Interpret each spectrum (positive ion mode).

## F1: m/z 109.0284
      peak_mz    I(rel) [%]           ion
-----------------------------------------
      53.0389           100 C4H5+ (C2O2 lost)
      67.0543            16
      79.0541             7
      81.0334            97 C5H5O+ (CO lost)
      81.0698            14
     109.0283            45 C6H5O2+ precursor
Annotation: Composition C6H5O2+; not identified further. Estimated probability 1.00. Elutes at 7.7 min.
Possible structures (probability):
  0.21 5-Hydroxymethyl-2-furancarboxaldehyde, O=Cc1ccc(CO)o1 as [M+H-H2O]+
  0.04 1,4-benzoquinone, O=C1C=CC(=O)C=C1 as [M+H]+
  0.75 not listed

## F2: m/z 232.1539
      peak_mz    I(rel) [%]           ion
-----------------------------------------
      60.0810            14     C3H10N+
      85.0283           100     C4H5O2+
     173.0807            40 C8H13O4+ (C3H9N lost)
     232.1539            98 C11H22NO4+ precursor
Annotation: CAR 4:0, C11H22NO4, [M]+ (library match). Elutes at 7.7 min.

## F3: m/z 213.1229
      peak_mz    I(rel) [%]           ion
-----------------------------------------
      61.0285             1
      72.0808             3     C4H10N+
      88.0755             1
     123.0916             5 C7H11N2+ (C3H6O3 lost)
     135.0444             1
     135.0916            16 C8H11N2+ (C2H6O3 lost)
     147.0910             2 C9H11N2+ (CH6O3 lost)
     149.1073             6 C9H13N2+ (CH2O2 + H2O lost)
     151.0866             2 C8H11N2O+ (C2H6O2 lost)
     159.0914             1
     165.1021             2 C9H13N2O+ (CH4O2 lost)
     167.1178             1
     170.0795             1
     177.1021            29 C10H13N2O+ (2 H2O lost)
     185.1032             9
     195.1127            26 C10H15N2O2+ (H2O lost)
     213.1231           100 C10H17N2O3+ precursor
Annotation: C10H17N2O3+; most likely C10H16N2O3 as [M+H]+. No structure assigned. Estimated probability 0.98. Elutes at 7.7 min.
Possible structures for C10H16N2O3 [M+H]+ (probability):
  0.08 Cc1cnc(C)c(CC(O)C(O)CO)n1 (in silico)
  0.07 4-(5,6-dimethylpyrazin-2-yl)butane-1,2,3-triol, Cc1ncc(CC(O)C(O)CO)nc1C
  0.04 Cc1cnc(CC(O)C(O)CO)c(C)n1 (in silico)
  0.81 not listed

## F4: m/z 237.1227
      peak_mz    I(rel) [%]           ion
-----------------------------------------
      84.0807             7     C5H10N+
      94.0650             5      C6H8N+
     148.1119            69 C10H14N+ (C2H3NO3 lost)
     158.0962            12 C11H12N+ (CH5NO3 lost)
     175.1228           100 C11H15N2+ (CH2O3 lost)
     176.1068             8 C11H14NO+ (CH3NO2 lost)
     219.1125             8 C12H15N2O2+ (H2O lost)
     237.1230             8 C12H17N2O3+ precursor
Annotation: Composition C12H17N2O3+; not identified further. Estimated probability 1.00. Elutes at 7.7 min.

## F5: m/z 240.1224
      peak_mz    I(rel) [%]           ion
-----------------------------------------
     119.0491             9      C8H7O+
     123.0439            38     C7H7O2+
     147.0440             8 C9H7O2+ (C3H11NO2 lost)
     159.0804            14 C11H11O+ (CH7NO3 lost)
     163.0757             6 C10H11O2+ (C2H7NO2 lost)
     165.0546            53 C9H9O3+ (C3H9NO lost)
     176.1069             7 C11H14NO+ (CH2O2 + H2O lost)
     177.0909            18 C11H13O2+ (CH5NO2 lost)
     181.0859             3
     194.1175            61 C11H16NO2+ (CH2O2 lost)
     205.0858            19 C12H13O3+ (H2O + NH3 lost)
     222.1124             5 C12H16NO3+ (H2O lost)
     223.0963           100 C12H15O4+ (NH3 lost)
     240.1228            23 C12H18NO4+ precursor
Annotation: Composition C12H18NO4+; not identified further. Estimated probability 1.00. Elutes at 7.7 min.

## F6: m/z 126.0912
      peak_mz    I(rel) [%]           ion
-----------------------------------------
      69.0336             1
      70.0652             2 C4H8N+ (C3H4O lost)
      84.0444            18 C4H6NO+ (C3H6 lost)
      98.0600            29 C5H8NO+ (C2H4 lost)
     126.0913           100 C7H12NO+ precursor
Annotation: Composition C7H12NO+; not identified further. Possibly formed in the source. Estimated probability 0.99. Elutes at 7.8 min.

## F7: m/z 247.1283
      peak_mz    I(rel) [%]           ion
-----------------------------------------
      70.0288            30     C3H4NO+
      74.0236            11    C2H4NO2+
      86.0963            73     C5H12N+
      88.0392             6    C3H6NO2+
     132.1019            54   C6H14NO2+
     155.1178             9 C8H15N2O+ (C2H4O4 lost)
     201.1232           100 C9H17N2O3+ (CH2O2 lost)
     229.1179             3
     247.1285            32 C10H19N2O5+ precursor
Annotation: C10H19N2O5+; most likely C10H18N2O5 as [M+H]+. No structure assigned. Estimated probability 0.99. Elutes at 7.8 min.
Possible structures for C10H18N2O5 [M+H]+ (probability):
  0.43 beta-Aspartylleucine, CC(C)CC(NC(=O)CC(N)C(=O)O)C(=O)O
  0.03 Asp-Ile, CCC(C)C(NC(=O)C(N)CC(=O)O)C(=O)O
  0.54 not listed

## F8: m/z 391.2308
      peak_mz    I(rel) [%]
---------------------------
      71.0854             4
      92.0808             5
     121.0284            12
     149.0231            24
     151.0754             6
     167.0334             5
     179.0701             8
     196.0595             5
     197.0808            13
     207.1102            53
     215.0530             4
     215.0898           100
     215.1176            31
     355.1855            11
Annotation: No annotation. Elutes at 7.8 min.

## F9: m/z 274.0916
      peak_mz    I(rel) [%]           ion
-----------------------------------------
      60.0446            27     C2H6NO+
     103.0390            15     C4H7O3+
     120.0442             8     C7H6NO+
     121.0284           100     C7H5O2+
     138.0549            12    C7H8NO2+
     150.0548            17    C8H8NO2+
     151.0389            25     C8H7O3+
     154.0497            10    C7H8NO3+
     166.0496            19    C8H8NO3+
     167.0338            92     C8H7O4+
     172.0603            20   C7H10NO4+
     178.0497            18 C9H8NO3+ (C2H8O4 lost)
     179.0337            31 C9H7O4+ (C2H9NO3 lost)
     182.0447            10 C8H8NO4+ (C3H8O3 lost)
     184.0602            11 C8H10NO4+ (C3H6O3 lost)
     196.0605            27 C9H10NO4+ (C2H6O3 lost)
     197.0443            65 C9H9O5+ (C2H7NO2 lost)
     214.0708            23 C9H12NO5+ (C2H4O2 lost)
     215.0547            16 C9H11O6+ (C2H5NO lost)
     232.0812            18 C9H14NO6+ (C2H2O lost)
     256.0807            11 C11H14NO6+ (H2O lost)
     274.0907            52 C11H16NO7+ precursor
Annotation: Composition C11H16NO7+; not identified further. Estimated probability 1.00. Elutes at 7.8 min.

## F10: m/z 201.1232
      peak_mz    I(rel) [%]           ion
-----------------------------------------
      69.0699             3
      70.0288            84     C3H4NO+
      74.0236             8    C2H4NO2+
      86.0964           100     C5H12N+
      87.0553             4    C3H7N2O+
      88.0392             6    C3H6NO2+
     112.1118             3
     132.1017             4
     138.0912            10 C8H12NO+ (CH5NO2 lost)
     141.1021             7 C7H13N2O+ (C2H4O2 lost)
     142.0863            11 C7H12NO2+ (C2H5NO lost)
     155.1178            39 C8H15N2O+ (CH2O2 lost)
     156.1019            17 C8H14NO2+ (CH3NO lost)
     183.1135             4
     184.0968            24 C9H14NO3+ (NH3 lost)
     201.1232            36 C9H17N2O3+ precursor
Annotation: Composition C9H17N2O3+; not identified further. Possibly formed in the source. Estimated probability 1.00. Elutes at 7.8 min.

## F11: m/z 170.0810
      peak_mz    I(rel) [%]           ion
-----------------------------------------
      95.0127            10 C5H3O2+ (C3H9NO lost)
      96.0806             4 C6H10N+ (C2H2O3 lost)
     106.0648             2 C7H8N+ (CH2O2 + H2O lost)
     110.0599            43 C6H8NO+ (C2H4O2 lost)
     124.0392             6 C6H6NO2+ (C2H6O lost)
     124.0475             2
     124.0756            51 C7H10NO+ (CH2O2 lost)
     128.9507            14
     134.0599             3 C8H8NO+ (2 H2O lost)
     146.9612            12
     152.0705            32 C8H10NO2+ (H2O lost)
     152.1062             3
     170.0810           100 C8H12NO3+ precursor
Annotation: Composition C8H12NO3+; not identified further. Estimated probability 0.97. Elutes at 7.9 min.

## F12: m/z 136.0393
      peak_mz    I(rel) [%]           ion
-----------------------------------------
      80.0494            23 C5H6N+ (C2O2 lost)
      95.0365             2
     108.0443            41 C6H6NO+ (CO lost)
     123.0314             5   C6H5NO2+•
     126.0549             4
     136.0393           100 C7H6NO2+ precursor
Annotation: Composition C7H6NO2+; not identified further. Estimated probability 1.00. Elutes at 7.9 min.

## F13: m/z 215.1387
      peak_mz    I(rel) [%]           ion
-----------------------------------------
      70.0652           100      C4H8N+
     141.1025             5 C7H13N2O+ (C3H6O2 lost)
     169.1334            20 C9H17N2O+ (CH2O2 lost)
     197.1283             8 C10H17N2O2+ (H2O lost)
     215.1388            50 C10H19N2O3+ precursor
Annotation: C10H19N2O3+; most likely C10H18N2O3 as [M+H]+. No structure assigned. Estimated probability 0.86. Elutes at 7.9 min.

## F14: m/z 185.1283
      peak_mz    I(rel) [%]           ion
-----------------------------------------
      72.0809             5     C4H10N+
      98.0599             5 C5H8NO+ (C4H9NO lost)
     100.0757             5 C5H10NO+ (C4H7NO lost)
     110.0714             5
     125.0345             7
     125.1073            34 C7H13N2+ (C2H4O2 lost)
     126.0913           100 C7H12NO+ (C2H5NO lost)
     143.1179            20 C7H15N2O+ (C2H2O lost)
     153.0291             4
     167.0699             5
     185.1284            38 C9H17N2O2+ precursor
Annotation: Composition C9H17N2O2+; not identified further. Likely class: Pyrrolidines. Estimated probability 1.00. Elutes at 8.0 min.

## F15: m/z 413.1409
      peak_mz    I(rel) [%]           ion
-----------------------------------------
     120.0655            16   C4H10NO3+
     136.0617            63     C5H6N5+
     162.0409            57    C6H4N5O+
     268.1036             4 C10H14N5O4+
     281.0989           100 C10H13N6O4+
Annotation: Tentative: N6-Threonylcarbamoyladenosine (C15H20N6O8, [M+H]+), CC(O)C(NC(=O)Nc1ncnc2c1ncn2C1OC(CO)C(O)C1O)C(=O)O, or a close isomer. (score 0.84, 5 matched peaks). Elutes at 8.0 min.

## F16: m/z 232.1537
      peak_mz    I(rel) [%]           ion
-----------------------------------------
      56.0497             9      C3H6N+
      70.0289             5     C3H4NO+
      85.0283            21     C4H5O2+
      94.0651             7      C6H8N+
      98.0965             7     C6H12N+
     110.0599            14     C6H8NO+
     119.0853             6      C9H11+
     133.1009            10 C10H13+ (CH9NO4 lost)
     143.0698             6 C7H11O3+ (C4H11NO lost)
     150.1272             8 C10H16N+ (CH6O4 lost)
     152.0705            88 C8H10NO2+ (C3H12O2 lost)
     152.1066            11 C9H14NO+ (C2H8O3 lost)
     166.1227             7 C10H16NO+ (CH6O3 lost)
     173.0804             9 C8H13O4+ (C3H9N lost)
     174.1276            12
     178.1224            22 C11H16NO+ (3 H2O lost)
     179.1064             6 C11H15O2+ (2 H2O + NH3 lost)
     184.1330           100 C10H18NO2+ (CH4O2 lost)
     185.1197            53
     196.1330            86 C11H18NO2+ (2 H2O lost)
     214.1434            97 C11H20NO3+ (H2O lost)
     232.1543            18 C11H22NO4+ precursor
Annotation: Ion formula probably C11H22NO4+. Estimated probability 0.86. Elutes at 8.1 min.

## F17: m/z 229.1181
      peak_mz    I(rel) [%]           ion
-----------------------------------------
      70.0288             4     C3H4NO+
      72.0808            46     C4H10N+
      84.0443            41     C4H6NO+
      86.0963            12     C5H12N+
     116.0705            27   C5H10NO2+
     118.0861            58   C5H12NO2+
     138.0913             4
     146.0600             8 C9H8NO+ (CH9NO3 lost)
     155.1177             5 C8H15N2O+ (C2H2O3 lost)
     183.1128           100 C9H15N2O2+ (CH2O2 lost)
     188.0705            13
     211.1086             3
     212.1278             7
     229.1187            14 C10H17N2O4+ precursor
Annotation: Composition C10H17N2O4+; not identified further. Likely class: Carboxylic acids and derivatives. Estimated probability 1.00. Elutes at 8.1 min.
Possible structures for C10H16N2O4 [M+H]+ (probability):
  0.29 Pyroglutamylvaline, CC(C)C(NC(=O)C1CCC(=O)N1)C(=O)O
  0.07 3-(3,6-dioxo-5-propan-2-ylpiperazin-2-yl)propanoic acid, CC(C)C1NC(=O)C(CCC(=O)O)NC1=O
  0.64 not listed

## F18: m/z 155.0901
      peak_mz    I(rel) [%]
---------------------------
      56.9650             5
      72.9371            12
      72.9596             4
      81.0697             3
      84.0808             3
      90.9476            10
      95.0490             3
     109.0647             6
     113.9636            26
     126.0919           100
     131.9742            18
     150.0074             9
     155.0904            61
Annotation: Unassigned. Elutes at 8.2 min.

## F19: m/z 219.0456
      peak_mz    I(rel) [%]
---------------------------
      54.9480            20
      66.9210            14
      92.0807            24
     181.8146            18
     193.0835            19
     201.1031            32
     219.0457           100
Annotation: Not annotated. Elutes at 8.2 min.

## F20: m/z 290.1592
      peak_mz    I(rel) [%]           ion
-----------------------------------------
      60.0810            12     C3H10N+
      85.0283            38     C4H5O2+
     101.0232            10     C4H5O3+
     127.0389             1
     129.0545            30     C6H9O3+
     144.1019             3   C7H14NO2+
     147.0651             6    C6H11O4+
     185.0444            10
     231.0861            13 C10H15O6+ (C3H9N lost)
     290.1594           100 C13H24NO6+ precursor
Annotation: Level 3: CAR 6:1;O2 | C13H23NO6 | [M+H]+. Elutes at 8.2 min.

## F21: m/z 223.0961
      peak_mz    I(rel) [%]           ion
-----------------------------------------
      99.0442             4
     131.0491            56 C9H7O+ (C3H8O3 lost)
     137.0597            25 C8H9O2+ (C4H6O2 lost)
     145.0651             6 C10H9O+ (C2H6O3 lost)
     161.0595             6 C10H9O2+ (C2H6O2 lost)
     163.0752           100 C10H11O2+ (C2H4O2 lost)
     177.0900             6 C11H13O2+ (CH2O2 lost)
     205.0848            16
     223.0945             7 C12H15O4+ precursor
Annotation: C12H15O4+; most likely C12H14O4 as [M+H]+. No structure assigned. Estimated probability 0.86. Elutes at 8.2 min.

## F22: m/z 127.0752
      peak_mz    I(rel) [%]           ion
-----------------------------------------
      53.0390             5 C4H5+ (C3H6O2 lost)
      55.0182             9 C3H3O+ (C4H8O lost)
      67.0543            14 C5H7+ (C2H4O2 lost)
      71.0492            10 C4H7O+ (C3H4O lost)
      79.0542            13 C6H7+ (CH4O2 lost)
      81.0334             9 C5H5O+ (C2H6O lost)
      81.0699           100 C6H9+ (CH2O2 lost)
      83.0491             3
      85.0648            97 C5H9O+ (C2H2O lost)
      99.0442             6 C5H7O2+ (C2H4 lost)
     109.0283             3
     109.0647            30 C7H9O+ (H2O lost)
     110.0237             3
     127.0753            35 C7H11O2+ precursor
Annotation: Composition C7H11O2+; not identified further. Estimated probability 1.00. Elutes at 8.2 min.

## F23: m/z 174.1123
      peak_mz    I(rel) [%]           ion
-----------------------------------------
      75.0262             3
     100.0756           100 C5H10NO+ (C3H6O2 lost)
     118.0862             4
     146.0601            14
Annotation: C8H16NO3+; most likely C8H15NO3 as [M+H]+. No structure assigned. Estimated probability 0.96. Elutes at 8.2 min.

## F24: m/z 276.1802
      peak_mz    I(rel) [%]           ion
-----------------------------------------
      60.0810            10     C3H10N+
      69.0699             3       C5H9+
      85.0284            52     C4H5O2+
      97.0646             2
     103.0390             5     C4H7O3+
     115.0753             6    C6H11O2+
     144.1017             2
     145.0495            13     C6H9O4+
     199.0958             4 C10H15O4+ (C3H11NO lost)
     217.1068            11 C10H17O5+ (C3H9N lost)
     276.1803           100 C13H26NO5+ precursor
Annotation: acylcarnitine; CAR 6:0;O; C13H25NO5; [M+H]+. Elutes at 8.2 min.

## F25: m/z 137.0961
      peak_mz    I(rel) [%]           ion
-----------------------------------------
      55.0182            45 C3H3O+ (C6H10 lost)
      67.0544            19 C5H7+ (C4H6O lost)
      69.0700             3 C5H9+ (C4H4O lost)
      73.0284             2
      79.0542             4 C6H7+ (C3H6O lost)
      81.0334             2
      81.0699             9 C6H9+ (C3H4O lost)
      91.0542            25 C7H7+ (C2H6O lost)
      93.0698            18 C7H9+ (C2H4O lost)
      95.0490             4 C6H7O+ (C3H6 lost)
      95.0855            14 C7H11+ (C2H2O lost)
     109.0648             4 C7H9O+ (C2H4 lost)
     109.1012             9 C8H13+ (CO lost)
     119.0491             1
     119.0854            23 C9H11+ (H2O lost)
     137.0961           100 C9H13O+ precursor
Annotation: Composition C9H13O+; not identified further. Possibly formed in the source. Estimated probability 0.99. Elutes at 8.2 min.

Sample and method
Organism or sample type: Homo sapiens
Preparation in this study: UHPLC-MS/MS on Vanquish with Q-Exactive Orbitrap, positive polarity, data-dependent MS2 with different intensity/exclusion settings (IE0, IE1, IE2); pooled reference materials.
Run details: material: urine; treatment: smokers; method: LC-MS/MS positive, data-dependent MS2 setting IE0
Study: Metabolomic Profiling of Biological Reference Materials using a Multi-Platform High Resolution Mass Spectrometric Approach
Keywords: Metabolomics, Biofluid
